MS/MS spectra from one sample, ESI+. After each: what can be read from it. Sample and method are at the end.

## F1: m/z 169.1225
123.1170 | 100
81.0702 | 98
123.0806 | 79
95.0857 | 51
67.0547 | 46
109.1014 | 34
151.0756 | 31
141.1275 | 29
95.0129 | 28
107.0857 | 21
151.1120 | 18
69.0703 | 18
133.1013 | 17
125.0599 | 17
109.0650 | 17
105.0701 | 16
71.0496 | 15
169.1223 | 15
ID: Ion formula C10H17O2+; adduct and structure open. (p = 1.00). RT = 2.4 min.
Peak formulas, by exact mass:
  169.1223 C10H17O2+ (precursor)
  151.1120 C10H15O+ loss of H2O
  141.1275 C9H17O+ loss of CO
  133.1013 C10H13+ loss of 2 H2O
  125.0599 C7H9O2+ loss of C3H8
  123.1170 C9H15+ loss of CH2O2
  123.0806 C8H11O+ loss of C2H6O
  109.1014 C8H13+ loss of C2H4O2
  109.0650 C7H9O+ loss of C3H8O
  107.0857 C8H11+ loss of C2H6O2
  105.0701 C8H9+ loss of C2H8O2
  95.0857 C7H11+ loss of C3H6O2
  81.0702 C6H9+ loss of C4H8O2
  71.0496 C4H7O+ loss of C6H10O
  69.0703 C5H9+ loss of C5H8O2
  67.0547 C5H7+ loss of C5H10O2

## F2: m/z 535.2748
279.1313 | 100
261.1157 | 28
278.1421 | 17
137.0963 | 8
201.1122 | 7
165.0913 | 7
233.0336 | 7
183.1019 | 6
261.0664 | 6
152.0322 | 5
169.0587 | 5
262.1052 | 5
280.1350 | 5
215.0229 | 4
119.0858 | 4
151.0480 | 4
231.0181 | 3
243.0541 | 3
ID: Unknown. RT = 2.3 min

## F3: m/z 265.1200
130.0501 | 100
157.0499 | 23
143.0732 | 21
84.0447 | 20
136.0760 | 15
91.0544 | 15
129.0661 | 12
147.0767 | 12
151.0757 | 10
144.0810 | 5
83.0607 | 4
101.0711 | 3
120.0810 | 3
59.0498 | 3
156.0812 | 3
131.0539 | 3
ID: C13H17N2O4+; most likely C13H16N2O4 as [M+H]+. No structure assigned. (p = 0.73). RT = 2.4 min.
Peak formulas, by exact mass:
  157.0499 C7H9O4+ loss of C6H8N2
  151.0757 C9H11O2+ loss of C4H6N2O2
  147.0767 C5H11N2O3+ loss of C8H6O
  144.0810 C10H10N+ loss of C3H7NO4
  143.0732 C10H9N+•
  136.0760 C8H10NO+ loss of C5H7NO3
  130.0501 C5H8NO3+ loss of C8H9NO
  129.0661 C5H9N2O2+ loss of C8H8O2
  91.0544 C7H7+ loss of C6H10N2O4
  84.0447 C4H6NO+ loss of C9H11NO3
  83.0607 C4H7N2+ loss of C9H10O4

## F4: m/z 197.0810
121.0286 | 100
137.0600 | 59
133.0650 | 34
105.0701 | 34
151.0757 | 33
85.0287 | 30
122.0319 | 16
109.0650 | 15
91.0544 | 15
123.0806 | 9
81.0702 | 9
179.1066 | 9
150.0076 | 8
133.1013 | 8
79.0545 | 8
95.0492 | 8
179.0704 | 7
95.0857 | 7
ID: Ion formula C10H13O4+; adduct and structure open. (p = 1.00). RT = 2.2 min.
Peak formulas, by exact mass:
  179.0704 C10H11O3+ loss of H2O
  151.0757 C9H11O2+ loss of CH2O2
  137.0600 C8H9O2+ loss of C2H4O2
  133.0650 C9H9O+ loss of CH2O2 + H2O
  123.0806 C8H11O+ loss of C2H2O3
  121.0286 C7H5O2+ loss of C3H8O2
  109.0650 C7H9O+ loss of C3H4O3
  105.0701 C8H9+ loss of C2H4O4
  95.0857 C7H11+ loss of C3H2O4
  95.0492 C6H7O+ loss of C4H6O3
  91.0544 C7H7+ loss of C3H6O4
  85.0287 C4H5O2+ loss of C6H8O2
  81.0702 C6H9+ loss of C4H4O4
  79.0545 C6H7+ loss of C4H6O4

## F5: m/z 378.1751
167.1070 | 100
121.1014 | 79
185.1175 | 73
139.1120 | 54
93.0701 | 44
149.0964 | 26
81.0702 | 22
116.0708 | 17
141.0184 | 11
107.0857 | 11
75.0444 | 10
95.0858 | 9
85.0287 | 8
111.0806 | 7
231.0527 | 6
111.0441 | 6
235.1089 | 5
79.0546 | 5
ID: Ion formula C16H28NO9+; adduct and structure open. (p = 1.00). RT = 2.3 min.
Peak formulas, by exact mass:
  185.1175 C10H17O3+ loss of C6H11NO6
  167.1070 C10H15O2+
  149.0964 C10H13O+
  141.0184 C6H5O4+
  139.1120 C9H15O+
  121.1014 C9H13+
  111.0806 C7H11O+
  111.0441 C6H7O2+
  107.0857 C8H11+
  95.0858 C7H11+
  93.0701 C7H9+
  85.0287 C4H5O2+
  81.0702 C6H9+
  79.0546 C6H7+
  75.0444 C3H7O2+

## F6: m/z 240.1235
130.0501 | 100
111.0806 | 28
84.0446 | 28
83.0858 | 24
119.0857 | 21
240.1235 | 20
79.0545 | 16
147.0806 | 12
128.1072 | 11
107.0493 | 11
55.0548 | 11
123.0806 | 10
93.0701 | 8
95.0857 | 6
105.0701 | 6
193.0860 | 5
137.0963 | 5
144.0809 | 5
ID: Ion formula C12H18NO4+; adduct and structure open. Likely class: Carboxylic acids and derivatives. (p = 1.00). RT = 2.2 min.
Peak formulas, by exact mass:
  240.1235 C12H18NO4+ (precursor)
  193.0860 C11H13O3+ loss of CH5NO
  147.0806 C10H11O+ loss of C2H7NO3
  144.0809 C10H10N+ loss of C2H8O4
  137.0963 C9H13O+ loss of C3H5NO3
  130.0501 C5H8NO3+ loss of C7H10O
  128.1072 C7H14NO+ loss of C5H4O3
  123.0806 C8H11O+ loss of C4H7NO3
  119.0857 C9H11+ loss of C3H7NO4
  111.0806 C7H11O+ loss of C5H7NO3
  107.0493 C7H7O+ loss of C5H11NO3
  105.0701 C8H9+ loss of C4H9NO4
  95.0857 C7H11+ loss of C5H7NO4
  93.0701 C7H9+ loss of C5H9NO4
  84.0446 C4H6NO+ loss of C8H12O3
  83.0858 C6H11+ loss of C6H7NO4
  79.0545 C6H7+ loss of C6H11NO4
  55.0548 C4H7+ loss of C8H11NO4
Candidates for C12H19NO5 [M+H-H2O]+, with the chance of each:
  2-[[(E)-hept-2-enoyl]amino]pentanedioic acid, CCCCC=CC(=O)NC(CCC(=O)O)C(=O)O, p=37%
  not listed, p=63%

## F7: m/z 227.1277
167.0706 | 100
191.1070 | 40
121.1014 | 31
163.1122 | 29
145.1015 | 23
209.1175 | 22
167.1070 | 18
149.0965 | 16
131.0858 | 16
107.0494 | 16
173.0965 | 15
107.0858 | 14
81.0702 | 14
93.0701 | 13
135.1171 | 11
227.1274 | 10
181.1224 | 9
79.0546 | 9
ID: C12H19O4+; most likely C12H18O4 as [M+H]+. No structure assigned. (p = 0.93). RT = 2.3 min.
Peak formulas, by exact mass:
  227.1274 C12H19O4+ (precursor)
  209.1175 C12H17O3+ loss of H2O
  191.1070 C12H15O2+ loss of 2 H2O
  181.1224 C11H17O2+ loss of CH2O2
  173.0965 C12H13O+ loss of 3 H2O
  167.1070 C10H15O2+ loss of C2H4O2
  167.0706 C9H11O3+ loss of C3H8O
  163.1122 C11H15O+ loss of CH2O2 + H2O
  149.0965 C10H13O+ loss of C2H6O3
  145.1015 C11H13+ loss of CH6O4
  135.1171 C10H15+ loss of C2H4O4
  131.0858 C10H11+ loss of C2H8O4
  121.1014 C9H13+ loss of C3H6O4
  107.0858 C8H11+ loss of C4H8O4
  107.0494 C7H7O+ loss of C5H12O3
  93.0701 C7H9+ loss of C5H10O4
  81.0702 C6H9+ loss of C6H10O4
  79.0546 C6H7+ loss of C6H12O4

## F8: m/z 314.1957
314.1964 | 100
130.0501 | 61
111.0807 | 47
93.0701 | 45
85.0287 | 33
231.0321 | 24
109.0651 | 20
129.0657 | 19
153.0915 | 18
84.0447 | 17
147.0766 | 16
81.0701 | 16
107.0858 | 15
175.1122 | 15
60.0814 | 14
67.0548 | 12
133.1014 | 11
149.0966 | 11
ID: acylcarnitine; CAR 9:2;O; C16H27NO5; [M+H]+. RT = 2.3 min.
Peak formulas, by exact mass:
  314.1964 C16H28NO5+ (precursor)
  153.0915 C9H13O2+ loss of C7H15NO3
  149.0966 C10H13O+ loss of C6H15NO4
  133.1014 C10H13+ loss of C6H15NO5
  130.0501 C5H8NO3+ loss of C11H20O2
  111.0807 C7H11O+
  109.0651 C7H9O+
  107.0858 C8H11+
  93.0701 C7H9+
  85.0287 C4H5O2+
  84.0447 C4H6NO+
  81.0701 C6H9+
  67.0548 C5H7+
  60.0814 C3H10N+

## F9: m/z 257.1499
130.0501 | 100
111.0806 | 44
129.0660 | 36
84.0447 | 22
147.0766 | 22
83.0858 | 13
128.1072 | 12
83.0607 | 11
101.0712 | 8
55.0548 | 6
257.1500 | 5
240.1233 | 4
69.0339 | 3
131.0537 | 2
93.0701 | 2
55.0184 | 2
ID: C12H21N2O4+; most likely C12H20N2O4 as [M+H]+. No structure assigned. Likely class: Carboxylic acids and derivatives. (p = 0.74). RT = 2.4 min.
Peak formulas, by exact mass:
  257.1500 C12H21N2O4+ (precursor)
  240.1233 C12H18NO4+ loss of NH3
  147.0766 C5H11N2O3+ loss of C7H10O
  130.0501 C5H8NO3+ loss of C7H13NO
  129.0660 C5H9N2O2+ loss of C7H12O2
  128.1072 C7H14NO+ loss of C5H7NO3
  111.0806 C7H11O+ loss of C5H10N2O3
  101.0712 C4H9N2O+ loss of C8H12O3
  84.0447 C4H6NO+ loss of C8H15NO3
  83.0858 C6H11+ loss of C6H10N2O4
  83.0607 C4H7N2+ loss of C8H14O4
  55.0548 C4H7+
Candidates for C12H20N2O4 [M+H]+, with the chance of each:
  N(2)-[(2E)-3-methylhex-2-enoyl]-glutamine, CCCC(C)=CC(=O)NC(CCC(N)=O)C(=O)O, p=17%
  5-amino-2-(hept-2-enoylamino)-5-oxopentanoic acid, CCCCC=CC(=O)NC(CCC(N)=O)C(=O)O (in silico), p=6%
  not listed, p=77%

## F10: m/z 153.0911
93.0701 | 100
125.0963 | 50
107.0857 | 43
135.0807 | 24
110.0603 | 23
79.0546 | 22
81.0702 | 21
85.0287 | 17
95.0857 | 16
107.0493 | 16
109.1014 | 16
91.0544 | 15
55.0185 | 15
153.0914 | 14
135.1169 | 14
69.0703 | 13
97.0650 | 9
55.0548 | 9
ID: Ion formula C9H13O2+; adduct and structure open. (p = 1.00). RT = 2.3 min.
Peak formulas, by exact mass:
  153.0914 C9H13O2+ (precursor)
  135.0807 C9H11O+ loss of H2O
  125.0963 C8H13O+ loss of CO
  109.1014 C8H13+ loss of CO2
  107.0857 C8H11+ loss of CH2O2
  107.0493 C7H7O+ loss of C2H6O
  97.0650 C6H9O+ loss of C3H4O
  95.0857 C7H11+ loss of C2H2O2
  93.0701 C7H9+ loss of C2H4O2
  91.0544 C7H7+ loss of C2H6O2
  85.0287 C4H5O2+ loss of C5H8
  81.0702 C6H9+ loss of C3H4O2
  79.0546 C6H7+ loss of C3H6O2
  69.0703 C5H9+ loss of C4H4O2
  55.0548 C4H7+ loss of C5H6O2
  55.0185 C3H3O+ loss of C6H10O

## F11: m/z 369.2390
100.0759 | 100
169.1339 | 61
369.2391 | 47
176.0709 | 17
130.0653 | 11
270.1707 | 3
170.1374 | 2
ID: Best ion formula, uncertain: C19H33N2O5+. (p = 0.90). RT = 2.4 min.
Peak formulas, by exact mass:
  369.2391 C19H33N2O5+ (precursor)
  176.0709 C10H10NO2+ loss of C9H23NO3
  169.1339 C9H17N2O+
  130.0653 C9H8N+
  100.0759 C5H10NO+

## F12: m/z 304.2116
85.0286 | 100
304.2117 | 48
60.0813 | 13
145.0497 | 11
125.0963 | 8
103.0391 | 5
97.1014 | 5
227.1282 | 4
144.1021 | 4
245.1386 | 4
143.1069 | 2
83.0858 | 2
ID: Fragments are those of a acylcarnitine. Mass fits CAR 8:0;O, C15H29NO5, as [M+H]+. RT = 2.4 min.
Peak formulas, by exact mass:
  304.2117 C15H30NO5+ (precursor)
  227.1282 C12H19O4+ loss of C3H11NO
  145.0497 C6H9O4+ loss of C9H21NO
  125.0963 C8H13O+ loss of C7H17NO4
  103.0391 C4H7O3+
  97.1014 C7H13+
  85.0286 C4H5O2+
  60.0813 C3H10N+

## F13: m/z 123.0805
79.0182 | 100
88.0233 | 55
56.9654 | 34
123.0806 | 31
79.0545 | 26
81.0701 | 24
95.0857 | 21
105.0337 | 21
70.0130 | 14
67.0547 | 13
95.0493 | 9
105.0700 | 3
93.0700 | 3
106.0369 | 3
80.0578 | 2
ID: C8H11O+; most likely C8H10O as [M+H]+. No structure assigned. (p = 0.96). RT = 2.4 min.
Peak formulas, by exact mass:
  123.0806 C8H11O+ (precursor)
  95.0857 C7H11+ loss of CO
  95.0493 C6H7O+ loss of C2H4
  81.0701 C6H9+ loss of C2H2O
  79.0545 C6H7+ loss of C2H4O
  79.0182 C5H3O+ loss of C3H8
  67.0547 C5H7+ loss of C3H4O

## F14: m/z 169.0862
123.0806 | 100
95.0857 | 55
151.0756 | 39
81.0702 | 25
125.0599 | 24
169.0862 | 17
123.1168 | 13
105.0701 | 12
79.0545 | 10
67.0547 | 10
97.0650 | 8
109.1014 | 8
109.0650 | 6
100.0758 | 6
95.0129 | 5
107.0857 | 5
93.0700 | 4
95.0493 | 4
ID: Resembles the [M+H]+ spectrum of Terrein (CCCC1CC(=O)C(=O)C1=O, m/z 155.0703); the precursor differs by +CH2. Likely C9H12O3, observed as [M+H]+. Treat the relationship as a lead only. RT = 2.4 min.
Peak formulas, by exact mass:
  169.0862 C9H13O3+ (precursor)
  151.0756 C9H11O2+ loss of H2O
  125.0599 C7H9O2+ loss of C2H4O
  123.0806 C8H11O+ loss of CH2O2
  109.0650 C7H9O+ loss of C2H4O2
  107.0857 C8H11+ loss of CH2O3
  105.0701 C8H9+ loss of CH2O2 + H2O
  97.0650 C6H9O+ loss of C3H4O2
  95.0857 C7H11+ loss of C2H2O3
  95.0493 C6H7O+ loss of C3H6O2
  93.0700 C7H9+ loss of C2H4O3
  81.0702 C6H9+ loss of C3H4O3
  79.0545 C6H7+ loss of C3H6O3
  67.0547 C5H7+ loss of C4H6O3

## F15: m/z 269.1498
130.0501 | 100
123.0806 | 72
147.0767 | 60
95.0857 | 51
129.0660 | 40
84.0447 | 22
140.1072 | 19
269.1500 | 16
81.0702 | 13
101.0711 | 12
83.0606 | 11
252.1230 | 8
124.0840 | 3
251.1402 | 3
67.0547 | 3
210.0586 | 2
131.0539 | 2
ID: C13H21N2O4+; most likely C13H20N2O4 as [M+H]+. No structure assigned. Likely class: Carboxylic acids and derivatives. (p = 0.75). RT = 2.4 min.
Peak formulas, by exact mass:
  269.1500 C13H21N2O4+ (precursor)
  252.1230 C13H18NO4+ loss of NH3
  147.0767 C5H11N2O3+ loss of C8H10O
  140.1072 C8H14NO+ loss of C5H7NO3
  130.0501 C5H8NO3+ loss of C8H13NO
  129.0660 C5H9N2O2+ loss of C8H12O2
  123.0806 C8H11O+ loss of C5H10N2O3
  101.0711 C4H9N2O+ loss of C9H12O3
  95.0857 C7H11+ loss of C6H10N2O4
  84.0447 C4H6NO+ loss of C9H15NO3
  83.0606 C4H7N2+ loss of C9H14O4
  81.0702 C6H9+ loss of C7H12N2O4

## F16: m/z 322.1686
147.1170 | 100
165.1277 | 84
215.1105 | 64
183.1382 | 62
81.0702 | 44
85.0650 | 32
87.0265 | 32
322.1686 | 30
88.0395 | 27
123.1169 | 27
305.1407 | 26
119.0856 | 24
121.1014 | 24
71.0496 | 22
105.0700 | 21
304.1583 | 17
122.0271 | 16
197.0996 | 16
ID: C14H28NO5S+; most likely C14H27NO5S as [M+H]+. No structure assigned. Likely class: Carboxylic acids and derivatives. (p = 0.99). RT = 2.4 min.
Peak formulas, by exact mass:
  322.1686 C14H28NO5S+ (precursor)
  305.1407 C14H25O5S+ loss of NH3
  304.1583 C14H26NO4S+ loss of H2O
  215.1105 C11H19O2S+ loss of C3H9NO3
  197.0996 C11H17OS+ loss of C3H11NO4
  183.1382 C11H19O2+ loss of C3H9NO3S
  165.1277 C11H17O+ loss of C3H11NO4S
  147.1170 C11H15+ loss of C3H13NO5S
  123.1169 C9H15+ loss of C5H13NO5S
  122.0271 C3H8NO2S+
  121.1014 C9H13+
  119.0856 C9H11+
  105.0700 C8H9+
  88.0395 C3H6NO2+
  87.0265 C4H7S+
  85.0650 C5H9O+
  81.0702 C6H9+
  71.0496 C4H7O+

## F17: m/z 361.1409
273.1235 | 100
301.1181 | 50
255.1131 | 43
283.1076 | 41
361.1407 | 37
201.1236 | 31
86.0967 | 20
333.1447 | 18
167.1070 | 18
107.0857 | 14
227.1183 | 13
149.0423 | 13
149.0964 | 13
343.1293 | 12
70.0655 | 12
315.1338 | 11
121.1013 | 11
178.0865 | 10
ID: C18H21N2O6+; most likely C18H20N2O6 as [M+H]+. No structure assigned. (p = 0.92). RT = 2.4 min.
Peak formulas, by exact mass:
  361.1407 C18H21N2O6+ (precursor)
  343.1293 C18H19N2O5+ loss of H2O
  333.1447 C17H21N2O5+ loss of CO
  315.1338 C17H19N2O4+ loss of CH2O2
  301.1181 C16H17N2O4+ loss of C2H4O2
  283.1076 C16H15N2O3+ loss of C2H6O3
  273.1235 C15H17N2O3+ loss of C3H4O3
  255.1131 C15H15N2O2+ loss of C3H6O4
  227.1183 C14H15N2O+ loss of C4H6O5
  178.0865 C10H12NO2+ loss of C8H9NO4
  167.1070 C10H15O2+ loss of C8H6N2O4
  149.0964 C10H13O+
  121.1013 C9H13+
  107.0857 C8H11+
  86.0967 C5H12N+
  70.0655 C4H8N+
Candidates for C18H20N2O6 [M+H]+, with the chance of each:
  CC1=C(CCC(=O)O)C(=Cc2[nH]c(C=O)c(C)c2CCC(=O)O)NC1=O (in silico), p=9%
  Cc1c(-c2[nH]c(C=O)c(CCC(=O)O)c2C)[nH]c(C=O)c1CCC(=O)O (in silico), p=3%
  Cc1c(C=O)[nH]c(-c2[nH]c(C=O)c(C)c2CCC(=O)O)c1CCC(=O)O (in silico), p=3%
  not listed, p=85%

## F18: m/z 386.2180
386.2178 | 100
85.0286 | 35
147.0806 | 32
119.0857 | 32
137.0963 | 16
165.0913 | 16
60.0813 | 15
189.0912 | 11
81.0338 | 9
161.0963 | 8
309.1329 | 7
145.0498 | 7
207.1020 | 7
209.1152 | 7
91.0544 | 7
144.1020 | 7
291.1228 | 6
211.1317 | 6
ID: C19H32NO7+; most likely C19H31NO7 as [M+H]+. No structure assigned. Likely class: Fatty Acyls. (p = 0.91). RT = 2.4 min.
Peak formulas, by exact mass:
  386.2178 C19H32NO7+ (precursor)
  309.1329 C16H21O6+ loss of C3H11NO
  291.1228 C16H19O5+ loss of C3H13NO2
  207.1020 C12H15O3+ loss of C7H17NO4
  189.0912 C12H13O2+ loss of C7H19NO5
  165.0913 C10H13O2+
  161.0963 C11H13O+
  147.0806 C10H11O+
  145.0498 C6H9O4+
  144.1020 C7H14NO2+
  137.0963 C9H13O+
  119.0857 C9H11+
  91.0544 C7H7+
  85.0286 C4H5O2+
  81.0338 C5H5O+
  60.0813 C3H10N+

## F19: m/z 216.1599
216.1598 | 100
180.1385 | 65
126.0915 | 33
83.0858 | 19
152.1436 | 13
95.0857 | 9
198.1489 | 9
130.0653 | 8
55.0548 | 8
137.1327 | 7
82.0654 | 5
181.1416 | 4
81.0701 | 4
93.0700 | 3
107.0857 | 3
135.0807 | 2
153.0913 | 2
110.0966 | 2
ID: Ion formula C11H22NO3+; adduct and structure open. (p = 1.00). RT = 2.2 min.
Peak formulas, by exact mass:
  216.1598 C11H22NO3+ (precursor)
  198.1489 C11H20NO2+ loss of H2O
  180.1385 C11H18NO+ loss of 2 H2O
  152.1436 C10H18N+ loss of CH2O2 + H2O
  137.1327 C10H17+ loss of CH5NO3
  126.0915 C7H12NO+ loss of C4H10O2
  95.0857 C7H11+ loss of C4H11NO3
  93.0700 C7H9+ loss of C4H13NO3
  83.0858 C6H11+ loss of C5H11NO3
  82.0654 C5H8N+ loss of C6H14O3
  81.0701 C6H9+ loss of C5H13NO3
  55.0548 C4H7+ loss of C7H15NO3

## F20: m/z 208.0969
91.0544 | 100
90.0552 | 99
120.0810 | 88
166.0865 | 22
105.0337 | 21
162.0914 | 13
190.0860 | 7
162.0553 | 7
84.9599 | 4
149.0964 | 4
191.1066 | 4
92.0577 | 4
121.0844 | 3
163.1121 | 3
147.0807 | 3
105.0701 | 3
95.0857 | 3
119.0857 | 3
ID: C11H14NO3+; most likely C11H13NO3 as [M+H]+. No structure assigned. (p = 0.99). RT = 2.2 min.
Peak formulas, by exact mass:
  190.0860 C11H12NO2+ loss of H2O
  166.0865 C9H12NO2+ loss of C2H2O
  162.0914 C10H12NO+ loss of CH2O2
  162.0553 C9H8NO2+ loss of C2H6O
  120.0810 C8H10N+ loss of C3H4O3
  105.0337 C7H5O+ loss of C4H9NO2
  91.0544 C7H7+ loss of C4H7NO3
  90.0552 C3H8NO2+ loss of C8H6O
Candidates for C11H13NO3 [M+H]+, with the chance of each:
  phenylacetylalanine, CC(NC(=O)Cc1ccccc1)C(=O)O, p=20%
  not listed, p=80%

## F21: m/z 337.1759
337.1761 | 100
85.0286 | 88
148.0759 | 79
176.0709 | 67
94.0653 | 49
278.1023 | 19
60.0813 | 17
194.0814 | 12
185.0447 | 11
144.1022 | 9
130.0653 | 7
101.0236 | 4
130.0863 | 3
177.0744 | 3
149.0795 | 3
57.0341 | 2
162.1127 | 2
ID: C17H25N2O5+; most likely C17H24N2O5 as [M+H]+. No structure assigned. (p = 0.90). RT = 2.3 min.
Peak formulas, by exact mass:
  337.1761 C17H25N2O5+ (precursor)
  278.1023 C14H16NO5+ loss of C3H9N
  194.0814 C10H12NO3+ loss of C7H13NO2
  185.0447 C8H9O5+ loss of C9H16N2
  176.0709 C10H10NO2+ loss of C7H15NO3
  148.0759 C9H10NO+ loss of C8H15NO4
  144.1022 C7H14NO2+ loss of C10H11NO3
  130.0653 C9H8N+
  101.0236 C4H5O3+
  94.0653 C6H8N+
  85.0286 C4H5O2+
  60.0813 C3H10N+
Candidates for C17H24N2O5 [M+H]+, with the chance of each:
  C[N+](C)(C)CC(CC(=O)[O-])OC(=O)CCC(=O)Nc1ccccc1 (in silico), p=22%
  not listed, p=78%

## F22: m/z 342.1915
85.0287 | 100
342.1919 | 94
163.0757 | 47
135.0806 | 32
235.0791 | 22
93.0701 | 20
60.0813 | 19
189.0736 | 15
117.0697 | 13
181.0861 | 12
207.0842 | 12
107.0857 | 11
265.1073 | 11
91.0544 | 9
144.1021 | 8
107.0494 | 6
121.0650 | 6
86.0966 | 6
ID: Lipid: CAR 10:3;O2 (C17H27NO6, [M+H]+). The places of the oxygens and of any double bond are not determined. RT = 2.3 min.
Peak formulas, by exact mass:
  342.1919 C17H28NO6+ (precursor)
  265.1073 C14H17O5+ loss of C3H11NO
  181.0861 C10H13O3+ loss of C7H15NO3
  163.0757 C10H11O2+ loss of C7H17NO4
  144.1021 C7H14NO2+ loss of C10H14O4
  135.0806 C9H11O+
  121.0650 C8H9O+
  117.0697 C9H9+
  107.0857 C8H11+
  107.0494 C7H7O+
  93.0701 C7H9+
  91.0544 C7H7+
  86.0966 C5H12N+
  85.0287 C4H5O2+
  60.0813 C3H10N+

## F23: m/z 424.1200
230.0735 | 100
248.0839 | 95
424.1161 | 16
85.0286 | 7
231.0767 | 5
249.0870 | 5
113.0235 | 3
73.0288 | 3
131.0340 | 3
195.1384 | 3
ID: No annotation. RT = 2.4 min

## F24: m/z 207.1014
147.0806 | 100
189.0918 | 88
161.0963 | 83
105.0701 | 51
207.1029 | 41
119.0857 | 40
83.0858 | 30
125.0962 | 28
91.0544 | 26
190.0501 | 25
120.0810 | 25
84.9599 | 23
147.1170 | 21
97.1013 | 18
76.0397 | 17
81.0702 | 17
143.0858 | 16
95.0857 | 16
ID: Level 4: C12H15O3+. RT = 2.4 min.
Peak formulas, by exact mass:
  207.1029 C12H15O3+ (precursor)
  189.0918 C12H13O2+ loss of H2O
  161.0963 C11H13O+ loss of CH2O2
  147.0806 C10H11O+ loss of C2H4O2
  143.0858 C11H11+ loss of CH2O2 + H2O
  125.0962 C8H13O+ loss of C4H2O2
  119.0857 C9H11+ loss of C3H4O3
  105.0701 C8H9+ loss of C4H6O3
  95.0857 C7H11+ loss of C5H4O3
  91.0544 C7H7+ loss of C5H8O3
  83.0858 C6H11+ loss of C6H4O3
  81.0702 C6H9+ loss of C6H6O3

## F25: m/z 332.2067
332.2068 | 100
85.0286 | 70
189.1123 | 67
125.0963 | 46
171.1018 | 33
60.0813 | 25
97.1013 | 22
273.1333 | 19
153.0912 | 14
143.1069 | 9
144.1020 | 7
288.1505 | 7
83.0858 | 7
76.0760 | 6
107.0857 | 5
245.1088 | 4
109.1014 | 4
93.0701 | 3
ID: Fragments are those of a acylcarnitine. Mass fits CAR 9:1;O2, C16H29NO6, as [M+H]+. RT = 2.2 min.
Peak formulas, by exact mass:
  332.2068 C16H30NO6+ (precursor)
  273.1333 C13H21O6+ loss of C3H9N
  189.1123 C9H17O4+ loss of C7H13NO2
  171.1018 C9H15O3+ loss of C7H15NO3
  153.0912 C9H13O2+ loss of C7H17NO4
  144.1020 C7H14NO2+ loss of C9H16O4
  143.1069 C8H15O2+ loss of C8H15NO4
  125.0963 C8H13O+
  109.1014 C8H13+
  107.0857 C8H11+
  97.1013 C7H13+
  93.0701 C7H9+
  85.0286 C4H5O2+
  83.0858 C6H11+
  76.0760 C3H10NO+
  60.0813 C3H10N+

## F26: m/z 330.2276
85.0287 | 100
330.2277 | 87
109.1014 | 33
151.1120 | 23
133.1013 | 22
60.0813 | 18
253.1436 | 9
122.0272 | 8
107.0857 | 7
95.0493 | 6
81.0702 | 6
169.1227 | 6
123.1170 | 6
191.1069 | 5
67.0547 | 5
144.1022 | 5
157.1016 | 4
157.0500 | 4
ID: Level 3: CAR 10:1;O | C17H31NO5 | [M+H]+. RT = 2.4 min.
Peak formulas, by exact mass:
  330.2277 C17H32NO5+ (precursor)
  253.1436 C14H21O4+ loss of C3H11NO
  169.1227 C10H17O2+ loss of C7H15NO3
  157.1016 C12H13+ loss of C5H19NO5
  151.1120 C10H15O+ loss of C7H17NO4
  144.1022 C7H14NO2+ loss of C10H18O3
  133.1013 C10H13+ loss of C7H19NO5
  123.1170 C9H15+
  109.1014 C8H13+
  107.0857 C8H11+
  95.0493 C6H7O+
  85.0287 C4H5O2+
  81.0702 C6H9+
  67.0547 C5H7+
  60.0813 C3H10N+

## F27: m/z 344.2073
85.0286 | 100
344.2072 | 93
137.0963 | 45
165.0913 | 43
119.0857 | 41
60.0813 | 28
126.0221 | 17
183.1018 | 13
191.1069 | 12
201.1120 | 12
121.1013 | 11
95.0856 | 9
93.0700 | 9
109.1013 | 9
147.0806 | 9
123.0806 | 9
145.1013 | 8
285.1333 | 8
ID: Lipid: CAR 10:2;O2 (C17H29NO6, [M+H]+). RT = 2.4 min.
Peak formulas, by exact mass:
  344.2072 C17H30NO6+ (precursor)
  285.1333 C14H21O6+ loss of C3H9N
  201.1120 C10H17O4+ loss of C7H13NO2
  183.1018 C10H15O3+ loss of C7H15NO3
  165.0913 C10H13O2+ loss of C7H17NO4
  147.0806 C10H11O+ loss of C7H19NO5
  145.1013 C11H13+ loss of C6H17NO6
  137.0963 C9H13O+
  123.0806 C8H11O+
  121.1013 C9H13+
  119.0857 C9H11+
  109.1013 C8H13+
  95.0856 C7H11+
  93.0700 C7H9+
  85.0286 C4H5O2+
  60.0813 C3H10N+

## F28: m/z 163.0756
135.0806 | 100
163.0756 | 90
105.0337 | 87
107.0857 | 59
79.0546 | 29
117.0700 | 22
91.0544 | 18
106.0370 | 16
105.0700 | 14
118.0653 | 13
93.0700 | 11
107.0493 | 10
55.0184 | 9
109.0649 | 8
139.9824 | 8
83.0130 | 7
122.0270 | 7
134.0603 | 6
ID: Ion formula C10H11O2+; adduct and structure open. (p = 1.00). RT = 2.4 min.
Peak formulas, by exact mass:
  163.0756 C10H11O2+ (precursor)
  135.0806 C9H11O+ loss of CO
  117.0700 C9H9+ loss of CH2O2
  109.0649 C7H9O+ loss of C3H2O
  107.0857 C8H11+ loss of C2O2
  107.0493 C7H7O+ loss of C3H4O
  105.0700 C8H9+ loss of C2H2O2
  105.0337 C7H5O+ loss of C3H6O
  93.0700 C7H9+ loss of C3H2O2
  91.0544 C7H7+ loss of C3H4O2
  83.0130 C4H3O2+ loss of C6H8
  79.0546 C6H7+ loss of C4H4O2
  55.0184 C3H3O+ loss of C7H8O

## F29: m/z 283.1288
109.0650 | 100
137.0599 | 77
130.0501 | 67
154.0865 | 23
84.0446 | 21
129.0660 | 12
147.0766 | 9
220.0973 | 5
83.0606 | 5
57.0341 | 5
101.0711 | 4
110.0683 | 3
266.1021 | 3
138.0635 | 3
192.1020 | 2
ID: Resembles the [M+H]+ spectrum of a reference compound (CC=CC=CC(=O)NC(CCC(N)=O)C(=O)O, m/z 241.1183); the precursor differs by +C2H2O. Formula C13H18N2O5, [M+H]+. The scaffold is a hypothesis. RT = 2.3 min.
Peak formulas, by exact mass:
  266.1021 C13H16NO5+ loss of NH3
  154.0865 C8H12NO2+ loss of C5H7NO3
  147.0766 C5H11N2O3+ loss of C8H8O2
  137.0599 C8H9O2+ loss of C5H10N2O3
  130.0501 C5H8NO3+ loss of C8H11NO2
  129.0660 C5H9N2O2+ loss of C8H10O3
  109.0650 C7H9O+ loss of C6H10N2O4
  101.0711 C4H9N2O+ loss of C9H10O4
  84.0446 C4H6NO+ loss of C9H13NO4
  83.0606 C4H7N2+
  57.0341 C3H5O+

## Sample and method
Organism: Homo sapiens
Instrument: Q Exactive
Preparation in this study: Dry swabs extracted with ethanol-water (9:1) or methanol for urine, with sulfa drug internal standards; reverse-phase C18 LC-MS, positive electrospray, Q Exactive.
Method: C18 positive ESI, Q Exactive
Extract: methanol
Clinical group: healthy
Material: urine
Study: Amerindians UrbanizationGradient
Tags: feces, urine, skin, urban
